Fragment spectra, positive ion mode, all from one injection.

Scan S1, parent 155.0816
  (72.9374,4)
  (79.0214,17)
  (95.0604,52) = C5H7N2+ (C2H4O2 lost)
  (96.0637,3)
  (98.0965,11)
  (109.0762,7) = C6H9N2+ (CH2O2 lost)
  (110.0714,5)
  (112.0870,3)
  (113.9639,10)
  (131.9745,2)
  (136.0874,3)
  (137.0713,100) = C7H9N2O+ (H2O lost)
  (138.0553,3)
  (138.0745,8)
  (155.0816,40) = C7H11N2O2+ (precursor)
ID: Ion C7H11N2O2+, likely [M+H]+ of C7H10N2O2; structure open. Retention time: 17 s.

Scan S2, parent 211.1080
  (55.0547,2) = C4H7+
  (70.0654,2) = C4H8N+
  (71.0494,4) = C4H7O+
  (86.0965,4) = C5H12N+
  (87.0441,10) = C4H7O2+
  (96.0443,2) = C5H6NO+
  (101.0597,3) = C5H9O2+
  (108.0444,6) = C6H6NO+
  (109.0760,1) = C6H9N2+
  (110.0602,7) = C6H8NO+
  (110.0713,2)
  (124.0395,1) = C6H6NO2+ (C4H9NO lost)
  (126.0551,7) = C6H8NO2+ (C4H7NO lost)
  (129.0184,1)
  (140.0345,1) = C6H6NO3+ (C4H9N lost)
  (141.0661,18) = C6H9N2O2+ (C4H6O lost)
  (142.0694,1)
  (149.0600,1) = C9H9O2+ (CH6N2O lost)
  (151.0868,2) = C8H11N2O+ (C2H4O2 lost)
  (177.0659,2) = C9H9N2O2+ (CH6O lost)
  (180.0656,2) = C9H10NO3+ (CH5N lost)
  (188.9248,2)
  (193.0977,6) = C10H13N2O2+ (H2O lost)
  (193.9304,5)
  (194.0816,6) = C10H12NO3+ (NH3 lost)
  (194.1181,1)
  (195.0769,2) = C9H11N2O3+ (CH4 lost)
  (211.1079,100) = C10H15N2O3+ (precursor)
ID: Composition C10H15N2O3+; not identified further. Retention time: 18 s.

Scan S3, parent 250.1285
  (70.0654,8) = C4H8N+
  (72.0810,12) = C4H10N+
  (84.0809,7) = C5H10N+
  (85.0285,7) = C4H5O2+
  (87.0441,4)
  (88.0757,25) = C4H10NO+
  (97.0286,4) = C5H5O2+
  (100.0758,9) = C5H10NO+
  (101.0597,10) = C5H9O2+
  (112.0757,6) = C6H10NO+
  (118.0864,5) = C5H12NO2+
  (127.0391,5) = C6H7O3+
  (130.0867,5) = C6H12NO2+
  (132.0657,4) = C5H10NO3+
  (136.0618,4)
  (156.0657,5) = C7H10NO3+ (C3H10O3 lost)
  (168.1022,4)
  (174.0762,16) = C7H12NO4+ (C3H8O2 lost)
  (178.0863,4) = C10H12NO2+ (H8O4 lost)
  (186.1127,24) = C9H16NO3+ (CH2O2 + H2O lost)
  (190.0171,7)
  (196.0970,12) = C10H14NO3+ (3 H2O lost)
  (204.1232,6) = C9H18NO4+ (CH2O2 lost)
  (214.1074,24) = C10H16NO4+ (2 H2O lost)
  (215.1107,6)
  (232.1179,100) = C10H18NO5+ (H2O lost)
  (233.1209,10)
  (250.1287,25) = C10H20NO6+ (precursor)
ID: Ion C10H20NO6+, likely [M+H]+ of C10H19NO6; structure open. Retention time: 18 s.
Chance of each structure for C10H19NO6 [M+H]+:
  CC(C)C(NCC1(O)OCC(O)C1O)C(=O)O (in silico) 0.12
  CC(C)C(NCC(=O)C(O)C(O)CO)C(=O)O 0.08
  none of these 0.80

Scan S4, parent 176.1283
  (55.0547,13) = C4H7+
  (58.0656,15) = C3H8N+
  (60.0448,7) = C2H6NO+
  (70.0654,8) = C4H8N+
  (72.0811,5) = C4H10N+
  (74.0239,8) = C2H4NO2+
  (76.0759,14) = C3H10NO+
  (83.0493,6) = C5H7O+ (C3H11NO2 lost)
  (84.0445,8) = C4H6NO+ (C4H12O2 lost)
  (86.0601,8) = C4H8NO+ (C4H10O2 lost)
  (88.0393,29) = C3H6NO2+ (C5H12O lost)
  (101.0598,37) = C5H9O2+ (C3H9NO lost)
  (112.0758,4) = C6H10NO+ (C2H8O2 lost)
  (112.1122,19) = C7H14N+ (CH2O2 + H2O lost)
  (116.0344,10)
  (116.0709,4) = C5H10NO2+ (C3H8O lost)
  (125.0028,6)
  (130.0503,4)
  (130.0865,4) = C6H12NO2+ (C2H6O lost)
  (130.1228,5) = C7H16NO+ (CH2O2 lost)
  (134.0450,30)
  (140.1073,56) = C8H14NO+ (2 H2O lost)
  (141.1104,5)
  (154.9417,6)
  (158.0812,4)
  (158.1176,20) = C8H16NO2+ (H2O lost)
  (172.9524,13)
  (176.1283,100) = C8H18NO3+ (precursor)
ID: Ion C8H18NO3+, likely [M+H]+ of C8H17NO3; structure open. Retention time: 19 s.
Chance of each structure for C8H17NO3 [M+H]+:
  5-(2-hydroxypropylamino)pentanoic acid, CC(O)CNCCCCC(=O)O 0.32
  5-(1-hydroxypropan-2-ylamino)pentanoic acid, CC(CO)NCCCCC(=O)O 0.06
  none of these 0.62

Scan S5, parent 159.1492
  (55.0547,6) = C4H7+
  (55.9348,3)
  (57.0339,5) = C3H5O+
  (60.0812,23) = C3H10N+ (C5H9NO lost)
  (69.0701,5) = C5H9+ (C3H10N2O lost)
  (72.0810,3)
  (72.9373,10)
  (74.0239,4)
  (85.0285,5)
  (86.0601,15) = C4H8NO+ (C4H11N lost)
  (86.0964,100) = C5H12N+ (C3H7NO lost)
  (87.0440,4)
  (87.0998,6)
  (90.9476,7)
  (98.0600,14)
  (100.0756,3)
  (101.0597,35)
  (103.1229,5) = C5H15N2+ (C3H4O lost)
  (104.0705,3)
  (113.9638,81)
  (114.0915,3)
  (128.9509,4)
  (131.9744,26)
  (141.9588,7)
  (142.0864,25)
  (142.1228,60) = C8H16NO+ (NH3 lost)
  (143.1261,5)
  (159.1491,53) = C8H19N2O+ (precursor)
ID: Best structure, with high confidence: C3:0 Cadaverine, CCC(=O)NCCCCCN (C8H18N2O, [M+H]+). Likely class: Carboxylic acids and derivatives. Retention time: 20 s.
Chance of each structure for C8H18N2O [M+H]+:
  C3:0 Cadaverine, CCC(=O)NCCCCCN 0.92
  none of these 0.08

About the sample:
Organism: Homo sapiens
Mass spectrometer: Q Exactive
Clinical group: schizophrenia
Material: stool
Method: positive mode, Q Exactive
Study: Schizophrenia and aging study
